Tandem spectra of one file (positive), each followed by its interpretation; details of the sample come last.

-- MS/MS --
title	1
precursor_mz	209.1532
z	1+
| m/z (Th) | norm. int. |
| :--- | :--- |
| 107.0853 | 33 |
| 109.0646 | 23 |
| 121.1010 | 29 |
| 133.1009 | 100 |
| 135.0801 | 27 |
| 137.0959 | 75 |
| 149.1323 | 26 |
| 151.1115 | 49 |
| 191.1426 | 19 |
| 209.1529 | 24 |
The ion is C13H21O2+. Retention time: 147 s.
Peak formulas, by exact mass: 107.0853 C8H11+; 109.0646 C7H9O+; 121.1010 C9H13+ loss of C4H8O2; 133.1009 C10H13+ loss of C3H8O2; 135.0801 C9H11O+ loss of C4H10O; 137.0959 C9H13O+ loss of C4H8O; 149.1323 C11H17+ loss of C2H4O2; 151.1115 C10H15O+ loss of C3H6O; 191.1426 C13H19O+ loss of H2O; 209.1529 C13H21O2+ precursor

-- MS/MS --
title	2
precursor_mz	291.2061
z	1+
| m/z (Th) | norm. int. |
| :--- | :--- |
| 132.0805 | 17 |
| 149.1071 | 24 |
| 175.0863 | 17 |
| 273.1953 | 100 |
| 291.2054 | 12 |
Likely formula C17H26N2O2 ([M+H]+, ion C17H27N2O2+). Retention time: 128 s.
Peak formulas, by exact mass: 132.0805 C9H10N+; 149.1071 C9H13N2+; 175.0863 C10H11N2O+; 273.1953 C17H25N2O+ loss of H2O; 291.2054 C17H27N2O2+ precursor

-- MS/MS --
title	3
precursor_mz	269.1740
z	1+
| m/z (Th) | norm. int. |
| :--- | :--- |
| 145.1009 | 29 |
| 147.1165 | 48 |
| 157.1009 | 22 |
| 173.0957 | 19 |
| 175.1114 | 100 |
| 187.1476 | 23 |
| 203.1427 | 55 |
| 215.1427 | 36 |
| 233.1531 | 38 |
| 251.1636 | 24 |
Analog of Verrucarol (CC1=CC2OC3CC(O)C(C)(C2(CO)CC1)C31CO1); mass difference +2.0157, +H2. 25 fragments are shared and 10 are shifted. So [M+H]+ of C15H24O4. Likely change: two more hydrogens (a reduced form). The scaffold is a hypothesis. Retention time: 120 s.
Peak formulas, by exact mass: 145.1009 C11H13+; 147.1165 C11H15+; 157.1009 C12H13+; 173.0957 C12H13O+ loss of C3H12O3; 175.1114 C12H15O+ loss of C3H10O3; 187.1476 C14H19+ loss of CH6O4; 203.1427 C14H19O+ loss of CH6O3; 215.1427 C15H19O+ loss of 3 H2O; 233.1531 C15H21O2+ loss of 2 H2O; 251.1636 C15H23O3+ loss of H2O

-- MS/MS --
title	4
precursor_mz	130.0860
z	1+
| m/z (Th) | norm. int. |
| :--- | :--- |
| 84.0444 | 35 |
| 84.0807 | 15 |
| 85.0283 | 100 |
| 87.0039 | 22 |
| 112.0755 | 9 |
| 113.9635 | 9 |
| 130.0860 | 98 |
The ion is C6H12NO2+. Retention time: 139 s.
Peak formulas, by exact mass: 84.0444 C4H6NO+ loss of C2H6O; 84.0807 C5H10N+ loss of CH2O2; 85.0283 C4H5O2+ loss of C2H7N; 112.0755 C6H10NO+ loss of H2O; 130.0860 C6H12NO2+ precursor

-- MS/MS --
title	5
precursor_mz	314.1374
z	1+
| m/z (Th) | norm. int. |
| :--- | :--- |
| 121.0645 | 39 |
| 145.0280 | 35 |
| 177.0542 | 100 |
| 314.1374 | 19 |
feruloyltyramine, C18H19NO4, [M+H]+, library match (level 2). SMILES COc1cc(C=CC(=O)NCCc2ccc(O)cc2)ccc1O. Retention time: 173 s.
Peak formulas, by exact mass: 121.0645 C8H9O+ (*CCc1ccc(O)cc1); 145.0280 C9H5O2+; 177.0542 C10H9O3+ feruloyl acylium; 314.1374 C18H20NO4+ precursor

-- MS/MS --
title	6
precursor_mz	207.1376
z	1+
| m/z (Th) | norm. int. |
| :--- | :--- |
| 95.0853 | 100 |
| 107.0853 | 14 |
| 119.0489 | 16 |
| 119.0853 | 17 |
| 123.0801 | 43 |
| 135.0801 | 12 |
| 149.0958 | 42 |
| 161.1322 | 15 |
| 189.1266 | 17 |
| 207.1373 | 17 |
The ion is C13H19O2+. Retention time: 113 s.
Structure candidates for C13H18O2 [M+H]+, most likely first: 4-Oxo-b-ionone, CC(=O)C=CC1=C(C)C(=O)CCC1(C)C, p=0.08; 3,5,5-trimethyl-4-[(E)-3-oxobut-1-enyl]cyclohex-2-en-1-one, CC(=O)C=CC1C(C)=CC(=O)CC1(C)C, p=0.05; other, p=0.87
Peak formulas, by exact mass: 95.0853 C7H11+; 107.0853 C8H11+; 119.0489 C8H7O+ loss of C5H12O; 119.0853 C9H11+ loss of C4H8O2; 123.0801 C8H11O+ loss of C5H8O; 135.0801 C9H11O+ loss of C4H8O; 149.0958 C10H13O+ loss of C3H6O; 161.1322 C12H17+ loss of CH2O2; 189.1266 C13H17O+ loss of H2O; 207.1373 C13H19O2+ precursor

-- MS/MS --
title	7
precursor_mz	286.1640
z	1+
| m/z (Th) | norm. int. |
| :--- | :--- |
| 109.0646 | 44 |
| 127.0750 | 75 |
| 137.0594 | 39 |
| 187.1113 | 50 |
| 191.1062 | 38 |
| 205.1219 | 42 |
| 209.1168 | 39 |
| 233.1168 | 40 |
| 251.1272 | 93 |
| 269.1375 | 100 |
Likely formula C14H20O5 ([M+NH4]+, ion C14H24NO5+). Retention time: 168 s.
Peak formulas, by exact mass: 109.0646 C7H9O+; 127.0750 C7H11O2+; 137.0594 C8H9O2+; 187.1113 C13H15O+ loss of CH9NO4; 191.1062 C12H15O2+ loss of C2H9NO3; 205.1219 C13H17O2+ loss of CH7NO3; 209.1168 C12H17O3+ loss of C2H7NO2; 233.1168 C14H17O3+ loss of 2 H2O + NH3; 251.1272 C14H19O4+ loss of H2O + NH3; 269.1375 C14H21O5+ loss of NH3

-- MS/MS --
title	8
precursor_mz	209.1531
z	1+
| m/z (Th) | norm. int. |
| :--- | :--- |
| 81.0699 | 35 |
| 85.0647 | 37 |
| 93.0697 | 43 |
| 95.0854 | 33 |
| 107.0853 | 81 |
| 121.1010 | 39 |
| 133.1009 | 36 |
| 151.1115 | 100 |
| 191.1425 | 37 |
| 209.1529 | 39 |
The ion is C13H21O2+. Retention time: 167 s.
Peak formulas, by exact mass: 81.0699 C6H9+; 85.0647 C5H9O+; 93.0697 C7H9+; 95.0854 C7H11+; 107.0853 C8H11+; 121.1010 C9H13+ loss of C4H8O2; 133.1009 C10H13+ loss of C3H8O2; 151.1115 C10H15O+ loss of C3H6O; 191.1425 C13H19O+ loss of H2O; 209.1529 C13H21O2+ precursor

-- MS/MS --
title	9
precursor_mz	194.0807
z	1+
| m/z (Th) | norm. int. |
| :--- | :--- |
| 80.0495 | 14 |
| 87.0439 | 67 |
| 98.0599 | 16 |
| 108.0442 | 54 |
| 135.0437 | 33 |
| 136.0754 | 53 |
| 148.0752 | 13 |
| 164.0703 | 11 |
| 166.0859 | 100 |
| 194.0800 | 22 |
The ion is C10H12NO3+. Retention time: 172 s.
Structure candidates, most likely first: 4-[2-formyl-5-(hydroxymethyl)pyrrol-1-yl]butanoic acid, O=Cc1ccc(CO)n1CCCC(=O)O as [M+H-H2O]+, p=0.19; CCC1C(=O)OCc2ccc(C=O)n21 as [M+H]+, p=0.04; other, p=0.77
Peak formulas, by exact mass: 80.0495 C5H6N+; 87.0439 C4H7O2+; 98.0599 C5H8NO+ loss of C5H4O2; 108.0442 C6H6NO+ loss of C4H6O2; 135.0437 C8H7O2+ loss of C2H5NO; 136.0754 C8H10NO+ loss of C2H2O2; 148.0752 C9H10NO+ loss of CH2O2; 164.0703 C9H10NO2+ loss of CH2O; 166.0859 C9H12NO2+ loss of CO; 194.0800 C10H12NO3+ precursor

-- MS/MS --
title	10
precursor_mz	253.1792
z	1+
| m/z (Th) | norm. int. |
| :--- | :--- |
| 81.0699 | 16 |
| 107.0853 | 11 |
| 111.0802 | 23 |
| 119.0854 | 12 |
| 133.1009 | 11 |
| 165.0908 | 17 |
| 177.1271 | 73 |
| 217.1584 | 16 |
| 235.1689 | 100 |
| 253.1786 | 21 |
The ion is C15H25O3+. Retention time: 145 s.
Peak formulas, by exact mass: 81.0699 C6H9+; 107.0853 C8H11+; 111.0802 C7H11O+; 119.0854 C9H11+; 133.1009 C10H13+; 165.0908 C10H13O2+ loss of C5H12O; 177.1271 C12H17O+ loss of C3H8O2; 217.1584 C15H21O+ loss of 2 H2O; 235.1689 C15H23O2+ loss of H2O; 253.1786 C15H25O3+ precursor

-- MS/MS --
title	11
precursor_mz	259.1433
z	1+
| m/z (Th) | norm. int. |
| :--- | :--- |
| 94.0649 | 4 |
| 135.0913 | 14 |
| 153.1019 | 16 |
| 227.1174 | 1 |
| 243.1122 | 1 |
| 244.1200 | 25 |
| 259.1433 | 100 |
Likely formula C15H18N2O2 ([M+H]+, ion C15H19N2O2+). Retention time: 168 s.
Structure candidates for C15H18N2O2 [M+H]+, most likely first: COc1cc(Cc2nc(C)c(C)nc2C)ccc1O (in silico), p=0.13; COc1ccc(Cc2nc(C)c(C)nc2C)cc1O (in silico), p=0.04; other, p=0.83
Peak formulas, by exact mass: 94.0649 C6H8N+; 135.0913 C8H11N2+; 153.1019 C8H13N2O+; 227.1174 C14H15N2O+ loss of CH4O; 243.1122 C14H15N2O2+ loss of CH4; 244.1200 C14H16N2O2+•; 259.1433 C15H19N2O2+ precursor

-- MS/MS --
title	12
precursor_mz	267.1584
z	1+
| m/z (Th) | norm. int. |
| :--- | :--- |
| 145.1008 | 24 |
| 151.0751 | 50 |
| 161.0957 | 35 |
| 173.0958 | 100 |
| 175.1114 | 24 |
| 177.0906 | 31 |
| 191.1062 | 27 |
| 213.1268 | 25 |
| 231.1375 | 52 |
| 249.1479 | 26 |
The ion is C15H23O4+. Retention time: 149 s.
Peak formulas, by exact mass: 145.1008 C11H13+; 151.0751 C9H11O2+; 161.0957 C11H13O+; 173.0958 C12H13O+ loss of C3H10O3; 175.1114 C12H15O+ loss of C3H8O3; 177.0906 C11H13O2+ loss of C4H10O2; 191.1062 C12H15O2+ loss of C3H8O2; 213.1268 C15H17O+ loss of 3 H2O; 231.1375 C15H19O2+ loss of 2 H2O; 249.1479 C15H21O3+ loss of H2O

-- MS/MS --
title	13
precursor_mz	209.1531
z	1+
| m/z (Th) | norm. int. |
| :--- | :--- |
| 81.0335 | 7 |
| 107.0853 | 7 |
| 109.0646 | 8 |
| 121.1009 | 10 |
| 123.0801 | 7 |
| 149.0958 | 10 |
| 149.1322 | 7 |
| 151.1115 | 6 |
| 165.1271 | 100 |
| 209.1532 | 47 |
The ion is C13H21O2+. Retention time: 173 s.
Peak formulas, by exact mass: 81.0335 C5H5O+; 107.0853 C8H11+; 109.0646 C7H9O+; 121.1009 C9H13+ loss of C4H8O2; 123.0801 C8H11O+ loss of C5H10O; 149.0958 C10H13O+ loss of C3H8O; 149.1322 C11H17+ loss of C2H4O2; 151.1115 C10H15O+ loss of C3H6O; 165.1271 C11H17O+ loss of C2H4O; 209.1532 C13H21O2+ precursor

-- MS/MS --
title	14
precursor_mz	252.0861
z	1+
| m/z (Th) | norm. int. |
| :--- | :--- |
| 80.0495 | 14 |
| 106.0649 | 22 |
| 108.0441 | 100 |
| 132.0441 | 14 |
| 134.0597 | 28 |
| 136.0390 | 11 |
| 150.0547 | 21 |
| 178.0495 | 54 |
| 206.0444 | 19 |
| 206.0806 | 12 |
Likely formula C12H13NO5 ([M+H]+, ion C12H14NO5+). Retention time: 117 s.
Structure candidates for C12H13NO5 [M+H]+, most likely first: CCOC(=O)CC1C(=O)OCc2ccc(C=O)n21 (in silico), p=0.09; CCOC(=O)C1(C)Oc2ccccc2N(O)C1=O, p=0.04; other, p=0.87
Peak formulas, by exact mass: 80.0495 C5H6N+; 106.0649 C7H8N+; 108.0441 C6H6NO+; 132.0441 C8H6NO+; 134.0597 C8H8NO+; 136.0390 C7H6NO2+; 150.0547 C8H8NO2+; 178.0495 C9H8NO3+ loss of C3H6O2; 206.0444 C10H8NO4+ loss of C2H6O; 206.0806 C11H12NO3+ loss of CH2O2

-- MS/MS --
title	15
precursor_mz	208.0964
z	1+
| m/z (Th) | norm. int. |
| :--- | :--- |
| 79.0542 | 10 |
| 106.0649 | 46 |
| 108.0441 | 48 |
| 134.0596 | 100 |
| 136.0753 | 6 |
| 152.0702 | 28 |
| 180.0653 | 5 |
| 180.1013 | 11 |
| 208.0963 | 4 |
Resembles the [M+H-H2O]+ spectrum of 3-[5-acetyl-4-(carboxymethyl)-1H-pyrrol-3-yl]propanoic acid (CC(=O)c1[nH]cc(CCC(=O)O)c1CC(=O)O, m/z 222.0761); the precursor differs by +H2 -O. (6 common, 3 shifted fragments) Ion formula C11H14NO3+. The link is tentative. Retention time: 138 s.
Peak formulas, by exact mass: 79.0542 C6H7+; 106.0649 C7H8N+; 134.0596 C8H8NO+ loss of C3H6O2; 136.0753 C8H10NO+ loss of C3H4O2; 152.0702 C8H10NO2+ loss of C3H4O; 180.0653 C9H10NO3+ loss of C2H4; 180.1013 C10H14NO2+ loss of CO; 208.0963 C11H14NO3+ precursor

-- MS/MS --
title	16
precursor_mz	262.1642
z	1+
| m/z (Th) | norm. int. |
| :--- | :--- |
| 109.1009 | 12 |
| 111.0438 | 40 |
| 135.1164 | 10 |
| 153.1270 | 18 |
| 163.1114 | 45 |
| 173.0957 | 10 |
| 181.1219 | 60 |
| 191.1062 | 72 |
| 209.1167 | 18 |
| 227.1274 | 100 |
Likely formula C12H20O5 ([M+NH4]+, ion C12H24NO5+). Retention time: 165 s.
Structure candidates for C12H20O5 [M+NH4]+, most likely first: 4-Oxododecanedioic acid, O=C(O)CCCCCCCC(=O)CCC(=O)O, p=0.30; 6-Oxododecanedioic acid, O=C(O)CCCCCC(=O)CCCCC(=O)O, p=0.04; other, p=0.66
Peak formulas, by exact mass: 109.1009 C8H13+; 111.0438 C6H7O2+; 135.1164 C10H15+; 153.1270 C10H17O+; 163.1114 C11H15O+ loss of CH9NO4; 173.0957 C12H13O+ loss of H11NO4; 181.1219 C11H17O2+ loss of CH7NO3; 191.1062 C12H15O2+ loss of H9NO3; 209.1167 C12H17O3+ loss of 2 H2O + NH3; 227.1274 C12H19O4+ loss of H2O + NH3

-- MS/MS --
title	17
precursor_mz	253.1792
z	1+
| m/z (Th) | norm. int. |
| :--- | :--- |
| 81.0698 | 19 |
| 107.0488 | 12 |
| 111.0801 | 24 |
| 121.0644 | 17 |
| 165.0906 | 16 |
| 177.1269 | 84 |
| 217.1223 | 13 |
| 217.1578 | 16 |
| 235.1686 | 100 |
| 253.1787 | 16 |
The ion is C15H25O3+. Retention time: 150 s.
Peak formulas, by exact mass: 81.0698 C6H9+; 107.0488 C7H7O+; 111.0801 C7H11O+; 121.0644 C8H9O+; 165.0906 C10H13O2+ loss of C5H12O; 177.1269 C12H17O+ loss of C3H8O2; 217.1578 C15H21O+ loss of 2 H2O; 235.1686 C15H23O2+ loss of H2O; 253.1787 C15H25O3+ precursor

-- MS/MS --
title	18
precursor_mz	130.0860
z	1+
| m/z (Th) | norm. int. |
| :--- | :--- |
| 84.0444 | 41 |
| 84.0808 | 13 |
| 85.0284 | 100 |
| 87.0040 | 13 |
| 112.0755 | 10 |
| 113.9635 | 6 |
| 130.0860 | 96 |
The ion is C6H12NO2+. Retention time: 118 s.
Peak formulas, by exact mass: 84.0444 C4H6NO+ loss of C2H6O; 84.0808 C5H10N+ loss of CH2O2; 85.0284 C4H5O2+ loss of C2H7N; 112.0755 C6H10NO+ loss of H2O; 130.0860 C6H12NO2+ precursor

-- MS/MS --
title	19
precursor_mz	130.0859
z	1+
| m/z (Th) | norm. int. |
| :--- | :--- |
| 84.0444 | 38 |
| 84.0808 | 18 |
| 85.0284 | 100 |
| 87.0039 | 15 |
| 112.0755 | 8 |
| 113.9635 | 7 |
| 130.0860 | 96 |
The ion is C6H12NO2+. Retention time: 151 s.
Peak formulas, by exact mass: 84.0444 C4H6NO+ loss of C2H6O; 84.0808 C5H10N+ loss of CH2O2; 85.0284 C4H5O2+ loss of C2H7N; 112.0755 C6H10NO+ loss of H2O; 130.0860 C6H12NO2+ precursor

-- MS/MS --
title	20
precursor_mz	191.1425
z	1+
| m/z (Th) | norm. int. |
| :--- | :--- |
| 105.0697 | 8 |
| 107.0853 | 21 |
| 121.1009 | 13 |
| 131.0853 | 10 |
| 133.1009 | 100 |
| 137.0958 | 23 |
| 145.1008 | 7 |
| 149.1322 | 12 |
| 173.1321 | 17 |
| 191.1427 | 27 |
The ion is C13H19O+. Retention time: 151 s.
Peak formulas, by exact mass: 105.0697 C8H9+ loss of C5H10O; 107.0853 C8H11+ loss of C5H8O; 121.1009 C9H13+ loss of C4H6O; 131.0853 C10H11+ loss of C3H8O; 133.1009 C10H13+ loss of C3H6O; 137.0958 C9H13O+ loss of C4H6; 145.1008 C11H13+ loss of C2H6O; 149.1322 C11H17+ loss of C2H2O; 173.1321 C13H17+ loss of H2O; 191.1427 C13H19O+ precursor

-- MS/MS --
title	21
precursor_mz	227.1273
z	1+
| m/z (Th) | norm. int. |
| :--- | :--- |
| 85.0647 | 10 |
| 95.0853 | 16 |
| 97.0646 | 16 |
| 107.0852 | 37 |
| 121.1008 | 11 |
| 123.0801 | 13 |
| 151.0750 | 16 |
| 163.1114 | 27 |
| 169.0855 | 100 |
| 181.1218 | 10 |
The ion is C12H19O4+. Retention time: 156 s.
Peak formulas, by exact mass: 85.0647 C5H9O+; 95.0853 C7H11+; 97.0646 C6H9O+; 107.0852 C8H11+; 121.1008 C9H13+; 123.0801 C8H11O+; 151.0750 C9H11O2+ loss of C3H8O2; 163.1114 C11H15O+ loss of CH2O2 + H2O; 169.0855 C9H13O3+ loss of C3H6O; 181.1218 C11H17O2+ loss of CH2O2

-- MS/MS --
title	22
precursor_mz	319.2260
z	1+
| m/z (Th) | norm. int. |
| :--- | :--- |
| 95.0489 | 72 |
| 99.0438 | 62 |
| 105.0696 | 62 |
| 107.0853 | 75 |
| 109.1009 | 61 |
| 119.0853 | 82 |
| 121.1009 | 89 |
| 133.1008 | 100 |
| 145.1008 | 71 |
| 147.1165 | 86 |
The ion is C20H31O3+. Retention time: 169 s.
Peak formulas, by exact mass: 95.0489 C6H7O+; 99.0438 C5H7O2+; 105.0696 C8H9+; 107.0853 C8H11+; 109.1009 C8H13+; 119.0853 C9H11+; 121.1009 C9H13+; 133.1008 C10H13+; 145.1008 C11H13+; 147.1165 C11H15+

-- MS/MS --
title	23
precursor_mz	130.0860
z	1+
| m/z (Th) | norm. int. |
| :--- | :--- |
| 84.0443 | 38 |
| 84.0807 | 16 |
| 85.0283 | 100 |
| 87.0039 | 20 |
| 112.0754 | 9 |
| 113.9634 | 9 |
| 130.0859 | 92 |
The ion is C6H12NO2+. Retention time: 131 s.
Peak formulas, by exact mass: 84.0443 C4H6NO+ loss of C2H6O; 84.0807 C5H10N+ loss of CH2O2; 85.0283 C4H5O2+ loss of C2H7N; 112.0754 C6H10NO+ loss of H2O; 130.0859 C6H12NO2+ precursor

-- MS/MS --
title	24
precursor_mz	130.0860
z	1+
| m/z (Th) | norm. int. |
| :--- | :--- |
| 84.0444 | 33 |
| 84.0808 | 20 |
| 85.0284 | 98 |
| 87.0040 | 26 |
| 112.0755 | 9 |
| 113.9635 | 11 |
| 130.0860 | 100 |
The ion is C6H12NO2+. Retention time: 178 s.
Peak formulas, by exact mass: 84.0444 C4H6NO+ loss of C2H6O; 84.0808 C5H10N+ loss of CH2O2; 85.0284 C4H5O2+ loss of C2H7N; 112.0755 C6H10NO+ loss of H2O; 130.0860 C6H12NO2+ precursor

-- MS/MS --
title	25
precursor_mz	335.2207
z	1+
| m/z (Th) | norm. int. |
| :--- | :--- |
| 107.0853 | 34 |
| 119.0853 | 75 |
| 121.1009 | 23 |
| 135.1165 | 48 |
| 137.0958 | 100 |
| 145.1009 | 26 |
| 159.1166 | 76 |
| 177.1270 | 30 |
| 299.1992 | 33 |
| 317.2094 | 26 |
The ion is C20H31O4+. Retention time: 176 s.
Peak formulas, by exact mass: 107.0853 C8H11+; 119.0853 C9H11+; 121.1009 C9H13+; 135.1165 C10H15+; 137.0958 C9H13O+; 145.1009 C11H13+; 159.1166 C12H15+; 177.1270 C12H17O+; 299.1992 C20H27O2+ loss of 2 H2O; 317.2094 C20H29O3+ loss of H2O

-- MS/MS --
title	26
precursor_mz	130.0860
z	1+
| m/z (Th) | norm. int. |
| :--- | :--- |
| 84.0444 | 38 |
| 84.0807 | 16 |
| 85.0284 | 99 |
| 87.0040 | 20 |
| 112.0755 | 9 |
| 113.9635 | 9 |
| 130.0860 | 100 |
The ion is C6H12NO2+. Retention time: 145 s.
Peak formulas, by exact mass: 84.0444 C4H6NO+ loss of C2H6O; 84.0807 C5H10N+ loss of CH2O2; 85.0284 C4H5O2+ loss of C2H7N; 112.0755 C6H10NO+ loss of H2O; 130.0860 C6H12NO2+ precursor

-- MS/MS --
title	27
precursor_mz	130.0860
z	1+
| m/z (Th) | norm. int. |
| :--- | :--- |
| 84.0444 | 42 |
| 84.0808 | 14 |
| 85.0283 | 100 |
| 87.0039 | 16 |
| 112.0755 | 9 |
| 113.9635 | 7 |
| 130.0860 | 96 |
The ion is C6H12NO2+. Retention time: 111 s.
Peak formulas, by exact mass: 84.0444 C4H6NO+ loss of C2H6O; 84.0808 C5H10N+ loss of CH2O2; 85.0283 C4H5O2+ loss of C2H7N; 112.0755 C6H10NO+ loss of H2O; 130.0860 C6H12NO2+ precursor

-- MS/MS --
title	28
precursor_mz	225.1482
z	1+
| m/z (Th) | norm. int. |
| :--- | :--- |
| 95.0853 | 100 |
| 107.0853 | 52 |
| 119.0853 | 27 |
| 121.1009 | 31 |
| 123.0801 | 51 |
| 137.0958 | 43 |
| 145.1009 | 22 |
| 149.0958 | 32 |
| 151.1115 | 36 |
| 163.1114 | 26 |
Likely formula C13H20O3 ([M+H]+, ion C13H21O3+). Retention time: 126 s.
Peak formulas, by exact mass: 95.0853 C7H11+; 107.0853 C8H11+; 119.0853 C9H11+; 121.1009 C9H13+; 123.0801 C8H11O+; 137.0958 C9H13O+ loss of C4H8O2; 145.1009 C11H13+ loss of C2H8O3; 149.0958 C10H13O+ loss of C3H8O2; 151.1115 C10H15O+ loss of C3H6O2; 163.1114 C11H15O+ loss of C2H6O2

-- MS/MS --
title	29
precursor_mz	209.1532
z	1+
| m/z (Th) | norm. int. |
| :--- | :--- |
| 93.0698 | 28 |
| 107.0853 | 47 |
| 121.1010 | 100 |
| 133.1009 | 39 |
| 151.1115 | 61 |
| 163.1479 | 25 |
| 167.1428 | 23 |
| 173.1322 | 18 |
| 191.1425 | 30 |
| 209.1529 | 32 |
The ion is C13H21O2+. Retention time: 141 s.
Peak formulas, by exact mass: 93.0698 C7H9+; 107.0853 C8H11+; 121.1010 C9H13+ loss of C4H8O2; 133.1009 C10H13+ loss of C3H8O2; 151.1115 C10H15O+ loss of C3H6O; 163.1479 C12H19+ loss of CH2O2; 167.1428 C11H19O+ loss of C2H2O; 173.1322 C13H17+ loss of 2 H2O; 191.1425 C13H19O+ loss of H2O; 209.1529 C13H21O2+ precursor

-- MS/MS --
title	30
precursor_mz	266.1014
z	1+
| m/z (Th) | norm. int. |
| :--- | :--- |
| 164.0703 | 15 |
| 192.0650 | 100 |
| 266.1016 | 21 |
The ion is C13H16NO5+. Retention time: 142 s.
Peak formulas, by exact mass: 164.0703 C9H10NO2+; 192.0650 C10H10NO3+ loss of C3H6O2; 266.1016 C13H16NO5+ precursor

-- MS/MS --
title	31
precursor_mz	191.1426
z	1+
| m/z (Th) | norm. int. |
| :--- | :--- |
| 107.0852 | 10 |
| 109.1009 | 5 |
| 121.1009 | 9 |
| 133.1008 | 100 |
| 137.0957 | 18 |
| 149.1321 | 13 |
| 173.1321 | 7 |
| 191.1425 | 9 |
The ion is C13H19O+. Retention time: 177 s.
Peak formulas, by exact mass: 107.0852 C8H11+ loss of C5H8O; 109.1009 C8H13+ loss of C5H6O; 121.1009 C9H13+ loss of C4H6O; 133.1008 C10H13+ loss of C3H6O; 137.0957 C9H13O+ loss of C4H6; 149.1321 C11H17+ loss of C2H2O; 173.1321 C13H17+ loss of H2O; 191.1425 C13H19O+ precursor

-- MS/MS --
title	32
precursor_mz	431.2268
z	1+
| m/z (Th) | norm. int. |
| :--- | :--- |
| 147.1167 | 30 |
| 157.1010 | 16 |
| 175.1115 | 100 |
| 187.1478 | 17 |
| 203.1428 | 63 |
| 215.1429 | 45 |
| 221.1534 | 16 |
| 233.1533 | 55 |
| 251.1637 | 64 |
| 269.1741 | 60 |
Likely formula C21H34O9 ([M+H]+, ion C21H35O9+). Likely class: Prenol lipids. Retention time: 121 s.
Peak formulas, by exact mass: 147.1167 C11H15+; 157.1010 C12H13+; 175.1115 C12H15O+; 187.1478 C14H19+; 203.1428 C14H19O+; 215.1429 C15H19O+; 221.1534 C14H21O2+; 233.1533 C15H21O2+; 251.1637 C15H23O3+; 269.1741 C15H25O4+

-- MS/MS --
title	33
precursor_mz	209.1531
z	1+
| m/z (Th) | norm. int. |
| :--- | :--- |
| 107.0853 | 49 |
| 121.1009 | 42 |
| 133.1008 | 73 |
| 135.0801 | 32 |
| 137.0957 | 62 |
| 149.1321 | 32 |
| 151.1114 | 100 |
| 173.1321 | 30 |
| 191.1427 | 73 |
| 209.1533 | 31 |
The ion is C13H21O2+. Retention time: 180 s.
Peak formulas, by exact mass: 107.0853 C8H11+; 121.1009 C9H13+ loss of C4H8O2; 133.1008 C10H13+ loss of C3H8O2; 135.0801 C9H11O+ loss of C4H10O; 137.0957 C9H13O+ loss of C4H8O; 149.1321 C11H17+ loss of C2H4O2; 151.1114 C10H15O+ loss of C3H6O; 173.1321 C13H17+ loss of 2 H2O; 191.1427 C13H19O+ loss of H2O; 209.1533 C13H21O2+ precursor

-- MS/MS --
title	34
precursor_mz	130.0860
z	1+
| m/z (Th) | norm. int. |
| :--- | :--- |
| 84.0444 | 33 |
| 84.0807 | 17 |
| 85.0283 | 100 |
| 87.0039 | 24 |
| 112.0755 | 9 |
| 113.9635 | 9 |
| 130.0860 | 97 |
The ion is C6H12NO2+. Retention time: 163 s.
Peak formulas, by exact mass: 84.0444 C4H6NO+ loss of C2H6O; 84.0807 C5H10N+ loss of CH2O2; 85.0283 C4H5O2+ loss of C2H7N; 112.0755 C6H10NO+ loss of H2O; 130.0860 C6H12NO2+ precursor

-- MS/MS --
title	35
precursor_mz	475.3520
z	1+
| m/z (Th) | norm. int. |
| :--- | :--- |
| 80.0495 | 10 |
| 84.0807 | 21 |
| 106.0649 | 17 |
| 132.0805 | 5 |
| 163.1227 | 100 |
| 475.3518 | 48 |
The ion is C28H47N2O4+. Retention time: 160 s.
Peak formulas, by exact mass: 80.0495 C5H6N+; 84.0807 C5H10N+; 106.0649 C7H8N+; 132.0805 C9H10N+; 163.1227 C10H15N2+; 475.3518 C28H47N2O4+ precursor

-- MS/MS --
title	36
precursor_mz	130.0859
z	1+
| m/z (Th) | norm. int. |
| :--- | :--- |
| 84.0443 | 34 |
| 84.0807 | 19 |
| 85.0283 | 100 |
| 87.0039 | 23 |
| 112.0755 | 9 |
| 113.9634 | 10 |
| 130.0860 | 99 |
The ion is C6H12NO2+. Retention time: 172 s.
Peak formulas, by exact mass: 84.0443 C4H6NO+ loss of C2H6O; 84.0807 C5H10N+ loss of CH2O2; 85.0283 C4H5O2+ loss of C2H7N; 112.0755 C6H10NO+ loss of H2O; 130.0860 C6H12NO2+ precursor

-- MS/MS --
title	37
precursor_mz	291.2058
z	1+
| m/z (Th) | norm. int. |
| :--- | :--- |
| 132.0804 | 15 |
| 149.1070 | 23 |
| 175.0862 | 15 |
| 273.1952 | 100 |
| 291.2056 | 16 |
Likely formula C17H26N2O2 ([M+H]+, ion C17H27N2O2+). Retention time: 121 s.
Peak formulas, by exact mass: 132.0804 C9H10N+; 149.1070 C9H13N2+; 175.0862 C10H11N2O+; 273.1952 C17H25N2O+ loss of H2O; 291.2056 C17H27N2O2+ precursor

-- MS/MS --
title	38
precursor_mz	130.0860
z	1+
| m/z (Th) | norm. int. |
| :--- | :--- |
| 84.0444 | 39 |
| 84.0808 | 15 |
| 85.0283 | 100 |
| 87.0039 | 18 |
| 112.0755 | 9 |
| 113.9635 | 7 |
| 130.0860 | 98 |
The ion is C6H12NO2+. Retention time: 124 s.
Peak formulas, by exact mass: 84.0444 C4H6NO+ loss of C2H6O; 84.0808 C5H10N+ loss of CH2O2; 85.0283 C4H5O2+ loss of C2H7N; 112.0755 C6H10NO+ loss of H2O; 130.0860 C6H12NO2+ precursor

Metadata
Instrument: Q Exactive
Run type: standard
Extract: methanol-water (1:1)
Material: tobacco stain extract
Method: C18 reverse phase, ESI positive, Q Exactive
Title: phase2 1000 teeth
